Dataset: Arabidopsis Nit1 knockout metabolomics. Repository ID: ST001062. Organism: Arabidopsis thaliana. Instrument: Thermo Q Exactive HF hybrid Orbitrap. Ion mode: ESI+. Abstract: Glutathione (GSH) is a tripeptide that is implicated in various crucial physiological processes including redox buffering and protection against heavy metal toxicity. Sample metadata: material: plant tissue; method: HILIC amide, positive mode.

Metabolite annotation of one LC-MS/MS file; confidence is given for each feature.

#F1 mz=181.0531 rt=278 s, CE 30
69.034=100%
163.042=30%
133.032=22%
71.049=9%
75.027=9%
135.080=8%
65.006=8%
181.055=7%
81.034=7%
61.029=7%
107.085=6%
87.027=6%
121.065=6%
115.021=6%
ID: Likely formula C6H12O4S ([M+H]+, ion C6H13O4S+). (p = 0.84).
Fragment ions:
  163.042 = C6H11O3S+ (H2O lost)
  133.032 = C5H9O2S+ (CH4O2 lost)
  115.021 = C5H7OS+ (CH6O3 lost)
  87.027 = C4H7S+ (C2H6O4 lost)
  81.034 = C5H5O+
  75.027 = C3H7S+
  71.049 = C4H7O+
  69.034 = C4H5O+
  65.006 = CH5OS+
  61.029 = C2H5O2+
Ranked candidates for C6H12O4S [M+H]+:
  C[S+]([O-])C=CC(O)C(O)CO (in silico): 0.07
  5-(hydroxymethyl)-3-methylsulfanyloxolane-2,4-diol, CSC1C(O)OC(CO)C1O: 0.04
  2-(hydroxymethyl)-4-methylsulfanyloxolane-3,4-diol, CSC1(O)COC(CO)C1O: 0.03
  none of these: 0.86

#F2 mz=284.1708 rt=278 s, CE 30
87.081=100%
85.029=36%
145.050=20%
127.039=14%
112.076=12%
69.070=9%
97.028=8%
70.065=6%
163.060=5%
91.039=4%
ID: The ion is C11H26NO7+. (p = 1.00).
Fragment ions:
  145.050 = C6H9O4+
  127.039 = C6H7O3+
  97.028 = C5H5O2+
  91.039 = C3H7O3+
  87.081 = C5H11O+
  85.029 = C4H5O2+
  69.070 = C5H9+

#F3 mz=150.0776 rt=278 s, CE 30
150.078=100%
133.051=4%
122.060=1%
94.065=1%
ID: Likely formula C6H7N5 ([M+H]+, ion C6H8N5+). (p = 0.99).
Fragment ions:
  150.078 = precursor
  133.051 = C6H5N4+ (NH3 lost)
Ranked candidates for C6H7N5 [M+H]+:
  3-methyladenine, Cn1cnc(N)c2ncnc1-2: 0.07
  7-Methyladenine, Cn1cnc2ncnc(N)c21: 0.07
  6-amino-9-methyl-9H-purin-9-ium, CN1C=Nc2c(N)ncnc21: 0.06
  none of these: 0.80

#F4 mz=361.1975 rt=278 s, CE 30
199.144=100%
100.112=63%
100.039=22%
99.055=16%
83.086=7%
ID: Likely formula C16H28N2O7 ([M+H]+, ion C16H29N2O7+). (p = 0.96).
Fragment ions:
  199.144 = C10H19N2O2+
  100.112 = C6H14N+
  100.039 = C4H6NO2+
  99.055 = C4H7N2O+
  83.086 = C6H11+

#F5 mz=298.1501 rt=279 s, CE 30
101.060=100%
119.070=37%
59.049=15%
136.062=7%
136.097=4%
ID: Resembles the [M+NH4]+ spectrum of 2-methylidene-4-[(2R,3R,4S,5S,6R)-3,4,5-trihydroxy-6-(hydroxymethyl)oxan-2-yl]oxybutanoic acid (C=C(CCOC1OC(CO)C(O)C(O)C1O)C(=O)O, m/z 296.1340); the precursor differs by +H2. Ion C11H24NO8+, neutral C11H20O8. The formula is firmer than the structure.
Fragment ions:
  136.097 = C5H14NO3+
  119.070 = C5H11O3+
  101.060 = C5H9O2+
  59.049 = C3H7O+

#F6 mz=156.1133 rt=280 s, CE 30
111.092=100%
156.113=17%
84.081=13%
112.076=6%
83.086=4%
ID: Likely formula C7H13N3O ([M+H]+, ion C7H14N3O+). (p = 0.72).
Fragment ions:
  156.113 = precursor
  112.076 = C6H10NO+ (CH4N2 lost)
  111.092 = C6H11N2+ (CH3NO lost)
  84.081 = C5H10N+ (C2H4N2O lost)
  83.086 = C6H11+ (CH3N3O lost)

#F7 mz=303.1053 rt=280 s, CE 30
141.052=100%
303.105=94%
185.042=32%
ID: Likely formula C11H20O8 ([M+Na]+, ion C11H20NaO8+). (p = 0.99).
Fragment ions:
  303.105 = precursor
  185.042 = C6H10NaO5+
  141.052 = C5H10NaO3+

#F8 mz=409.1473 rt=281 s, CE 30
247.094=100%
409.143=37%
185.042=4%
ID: Likely formula C18H26O9 ([M+Na]+, ion C18H26NaO9+). (p = 0.99).
Fragment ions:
  409.143 = precursor
  247.094 = C12H16NaO4+
  185.042 = C6H10NaO5+

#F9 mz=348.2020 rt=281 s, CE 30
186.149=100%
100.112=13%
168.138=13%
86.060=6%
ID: The ion is C16H30NO7+. (p = 1.00).
Fragment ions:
  186.149 = C10H20NO2+
  168.138 = C10H18NO+
  100.112 = C6H14N+
  86.060 = C4H8NO+

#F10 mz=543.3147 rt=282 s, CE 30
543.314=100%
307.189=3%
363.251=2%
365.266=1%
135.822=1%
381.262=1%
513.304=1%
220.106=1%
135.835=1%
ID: Likely formula C26H48O10 ([M+Na]+, ion C26H48NaO10+). (p = 0.97).
Fragment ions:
  543.314 = precursor
  513.304 = C25H46NaO9+ (CH2O lost)
  381.262 = C20H38NaO5+
  365.266 = C20H38NaO4+
  363.251 = C20H36NaO4+
  307.189 = C16H28NaO4+

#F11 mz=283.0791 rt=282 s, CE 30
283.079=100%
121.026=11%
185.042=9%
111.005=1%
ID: The ion is C11H16NaO7+. (p = 0.98).
Fragment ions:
  283.079 = precursor
  185.042 = C6H10NaO5+ (C5H6O2 lost)
  121.026 = C5H6NaO2+
  111.005 = C3H4NaO3+
Ranked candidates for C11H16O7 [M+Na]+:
  C=C1C=C(OC2OC(CO)C(O)C(O)C2O)CO1: 0.14
  none of these: 0.86

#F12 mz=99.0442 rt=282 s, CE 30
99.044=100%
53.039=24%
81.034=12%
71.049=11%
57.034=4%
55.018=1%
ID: The ion is C5H7O2+. (p = 1.00).
Fragment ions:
  99.044 = precursor
  81.034 = C5H5O+ (H2O lost)
  71.049 = C4H7O+ (CO lost)
  57.034 = C3H5O+ (C2H2O lost)
  55.018 = C3H3O+ (C2H4O lost)
  53.039 = C4H5+ (CH2O2 lost)

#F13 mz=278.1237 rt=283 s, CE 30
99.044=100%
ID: Likely formula C11H16O7 ([M+NH4]+, ion C11H20NO7+). (p = 0.96).
Fragment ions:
  99.044 = C5H7O2+

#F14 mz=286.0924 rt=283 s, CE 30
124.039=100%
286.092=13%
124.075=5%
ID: The ion is C12H16NO7+. (p = 1.00).
Fragment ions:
  286.092 = precursor
  124.075 = C7H10NO+
  124.039 = C6H6NO2+
Ranked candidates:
  N-Glucosylnicotinate, O=C(O)c1ccc[n+](C2OC(CO)C(O)C(O)C2O)c1 as [M]+: 0.30
  Buchananine, O=C(OCC1OC(O)C(O)C(O)C1O)c1cccnc1 as [M+H]+: 0.05
  O=C(OC1OC(CO)C(O)C(O)C1O)c1cccnc1 as [M+H]+ (in silico): 0.03
  none of these: 0.62

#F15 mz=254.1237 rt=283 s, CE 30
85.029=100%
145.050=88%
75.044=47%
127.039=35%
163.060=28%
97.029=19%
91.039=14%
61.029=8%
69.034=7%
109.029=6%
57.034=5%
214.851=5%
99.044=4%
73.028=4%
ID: Likely formula C9H16O7 ([M+NH4]+, ion C9H20NO7+). (p = 0.99).
Fragment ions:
  163.060 = C6H11O5+ (C3H9NO2 lost)
  145.050 = C6H9O4+
  127.039 = C6H7O3+
  109.029 = C6H5O2+
  99.044 = C5H7O2+
  97.029 = C5H5O2+
  91.039 = C3H7O3+
  85.029 = C4H5O2+
  75.044 = C3H7O2+
  73.028 = C3H5O2+
  69.034 = C4H5O+
  61.029 = C2H5O2+
  57.034 = C3H5O+
Ranked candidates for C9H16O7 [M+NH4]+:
  CC(=O)COC1OC(CO)C(O)C(O)C1O: 0.14
  2-(hydroxymethyl)-6-(oxiran-2-ylmethoxy)oxane-3,4,5-triol, OCC1OC(OCC2CO2)C(O)C(O)C1O: 0.08
  COC1COC2C(O1)OC(CO)C(O)C2O: 0.03
  none of these: 0.75

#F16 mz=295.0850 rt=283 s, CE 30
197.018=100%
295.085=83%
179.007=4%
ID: Unknown.

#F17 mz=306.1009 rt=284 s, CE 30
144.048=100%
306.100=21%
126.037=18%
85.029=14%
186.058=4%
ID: Likely formula C12H19NO6S ([M+H]+, ion C12H20NO6S+). (p = 0.97).
Fragment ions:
  306.100 = precursor
  186.058 = C8H12NO2S+
  144.048 = C6H10NOS+
  126.037 = C6H8NS+
  85.029 = C4H5O2+
Ranked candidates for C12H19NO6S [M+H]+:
  Cc1ncsc1CCOC1OC(CO)C(O)C(O)C1O (in silico): 0.21
  Cc1csc(CCOC2OC(CO)C(O)C(O)C2O)n1: 0.03
  none of these: 0.76

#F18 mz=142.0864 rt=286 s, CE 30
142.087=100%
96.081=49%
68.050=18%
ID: The ion is C7H12NO2+. (p = 1.00).
Fragment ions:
  142.087 = precursor
  96.081 = C6H10N+ (CH2O2 lost)
  68.050 = C4H6N+ (C3H6O2 lost)

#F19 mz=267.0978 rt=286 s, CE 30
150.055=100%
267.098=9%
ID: Likely formula C12H14N2O5 ([M+H]+, ion C12H15N2O5+). (p = 0.98).
Fragment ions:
  267.098 = precursor
  150.055 = C8H8NO2+
Ranked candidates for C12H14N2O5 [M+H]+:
  O=C(O)CCC(=O)NC(Cc1ccncc1)C(=O)O (in silico): 0.16
  none of these: 0.84

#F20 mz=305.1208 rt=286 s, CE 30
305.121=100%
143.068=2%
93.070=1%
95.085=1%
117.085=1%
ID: Likely formula C11H22O8 ([M+Na]+, ion C11H22NaO8+). (p = 0.94).
Fragment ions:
  305.121 = precursor
  143.068 = C5H12NaO3+
  95.085 = C7H11+
  93.070 = C7H9+

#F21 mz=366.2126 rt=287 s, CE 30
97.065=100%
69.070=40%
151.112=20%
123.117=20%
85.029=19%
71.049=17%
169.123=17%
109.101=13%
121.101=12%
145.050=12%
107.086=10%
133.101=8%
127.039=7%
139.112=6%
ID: Likely formula C16H28O8 ([M+NH4]+, ion C16H32NO8+). (p = 0.98).
Fragment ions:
  169.123 = C10H17O2+
  151.112 = C10H15O+
  145.050 = C6H9O4+
  139.112 = C9H15O+
  133.101 = C10H13+
  127.039 = C6H7O3+
  123.117 = C9H15+
  121.101 = C9H13+
  109.101 = C8H13+
  107.086 = C8H11+
  97.065 = C6H9O+
  85.029 = C4H5O2+
  71.049 = C4H7O+
  69.070 = C5H9+

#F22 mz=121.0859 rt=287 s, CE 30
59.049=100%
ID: Likely formula C5H12O3 ([M+H]+, ion C5H13O3+). Class: Organooxygen compounds. (p = 0.99).
Fragment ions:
  59.049 = C3H7O+ (C2H6O2 lost)
Ranked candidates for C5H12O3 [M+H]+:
  2-(2-Methoxyethoxy)ethanol, COCCOCCO: 0.43
  none of these: 0.57

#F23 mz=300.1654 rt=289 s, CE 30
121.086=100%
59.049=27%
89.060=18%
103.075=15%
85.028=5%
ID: The ion is C11H26NO8+. (p = 1.00).
Fragment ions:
  121.086 = C5H13O3+
  103.075 = C5H11O2+
  89.060 = C4H9O2+
  85.028 = C4H5O2+
  59.049 = C3H7O+

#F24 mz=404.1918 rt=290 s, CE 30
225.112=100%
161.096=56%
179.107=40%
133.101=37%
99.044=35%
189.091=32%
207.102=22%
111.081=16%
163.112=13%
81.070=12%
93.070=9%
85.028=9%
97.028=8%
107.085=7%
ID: Likely formula C18H26O9 ([M+NH4]+, ion C18H30NO9+). (p = 1.00).
Fragment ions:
  225.112 = C12H17O4+
  207.102 = C12H15O3+
  189.091 = C12H13O2+
  179.107 = C11H15O2+
  163.112 = C11H15O+
  161.096 = C11H13O+
  133.101 = C10H13+
  111.081 = C7H11O+
  107.085 = C8H11+
  99.044 = C5H7O2+
  97.028 = C5H5O2+
  93.070 = C7H9+
  85.028 = C4H5O2+
  81.070 = C6H9+

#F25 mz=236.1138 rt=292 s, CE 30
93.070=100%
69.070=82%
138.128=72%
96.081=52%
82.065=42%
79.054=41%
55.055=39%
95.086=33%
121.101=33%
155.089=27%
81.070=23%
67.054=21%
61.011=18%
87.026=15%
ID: Tentative composition C10H22NOS2+. (p = 0.58).
Fragment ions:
  155.089 = C9H15S+ (CH7NOS lost)
  138.128 = C9H16N+ (CH6OS2 lost)
  121.101 = C9H13+
  96.081 = C6H10N+
  95.086 = C7H11+
  93.070 = C7H9+
  87.026 = C4H7S+
  82.065 = C5H8N+
  81.070 = C6H9+
  79.054 = C6H7+
  69.070 = C5H9+
  67.054 = C5H7+
  61.011 = C2H5S+
  55.055 = C4H7+

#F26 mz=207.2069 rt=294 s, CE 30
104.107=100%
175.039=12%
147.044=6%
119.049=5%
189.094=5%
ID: The ion is C10H27N2O2+. (p = 0.98).
Fragment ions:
  104.107 = C5H14NO+

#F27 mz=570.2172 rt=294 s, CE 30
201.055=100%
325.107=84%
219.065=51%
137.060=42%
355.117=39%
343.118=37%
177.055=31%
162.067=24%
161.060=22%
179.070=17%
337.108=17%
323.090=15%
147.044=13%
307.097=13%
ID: Likely formula C26H32O13 ([M+NH4]+, ion C26H36NO13+). (p = 0.99).
Fragment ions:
  343.118 = C19H19O6+
  307.097 = C19H15O4+
  219.065 = C12H11O4+
  201.055 = C12H9O3+
  179.070 = C10H11O3+
  177.055 = C10H9O3+
  162.067 = C10H10O2+•
  161.060 = C10H9O2+
  147.044 = C9H7O2+
  137.060 = C8H9O2+
Ranked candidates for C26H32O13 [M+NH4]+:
  COc1cc(C=CC(=O)O)ccc1OC(CO)C(O)c1ccc(OC2OC(CO)C(O)C(O)C2O)c(OC)c1: 0.08
  COc1cc(C(OC2OC(CO)C(O)C(O)C2O)C(CO)Oc2ccc(C=CC(=O)O)cc2OC)ccc1O (in silico): 0.05
  none of these: 0.87

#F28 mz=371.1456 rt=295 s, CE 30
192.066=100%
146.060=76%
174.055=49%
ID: Likely formula C16H19NO8 ([M+NH4]+, ion C16H23N2O8+). (p = 0.99).
Fragment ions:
  192.066 = C10H10NO3+
  174.055 = C10H8NO2+
  146.060 = C9H8NO+
Ranked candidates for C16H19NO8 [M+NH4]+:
  2-oxindole-3-acetyl-glucose, O=C(CC1C(=O)Nc2ccccc21)OC1OC(CO)C(O)C(O)C1O: 0.35
  O=C(O)Cc1cn(OC2OC(CO)C(O)C(O)C2O)c2ccccc12: 0.03
  O=C(O)CC1C(=O)N(C2OC(CO)C(O)C(O)C2O)c2ccccc21: 0.03
  none of these: 0.59

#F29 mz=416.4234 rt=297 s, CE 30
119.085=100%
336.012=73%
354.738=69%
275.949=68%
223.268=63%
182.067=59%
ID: Unknown.

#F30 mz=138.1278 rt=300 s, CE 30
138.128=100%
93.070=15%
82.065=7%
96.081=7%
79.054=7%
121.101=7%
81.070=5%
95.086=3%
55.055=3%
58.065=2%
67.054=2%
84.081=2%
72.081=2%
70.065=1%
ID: The ion is C9H16N+. (p = 0.98).
Fragment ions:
  138.128 = precursor
  121.101 = C9H13+ (NH3 lost)
  96.081 = C6H10N+ (C3H6 lost)
  95.086 = C7H11+ (C2H5N lost)
  93.070 = C7H9+ (C2H7N lost)
  84.081 = C5H10N+ (C4H6 lost)
  82.065 = C5H8N+ (C4H8 lost)
  81.070 = C6H9+ (C3H7N lost)
  79.054 = C6H7+ (C3H9N lost)
  72.081 = C4H10N+ (C5H6 lost)
  70.065 = C4H8N+ (C5H8 lost)
  67.054 = C5H7+ (C4H9N lost)
  58.065 = C3H8N+ (C6H8 lost)
  55.055 = C4H7+ (C5H9N lost)
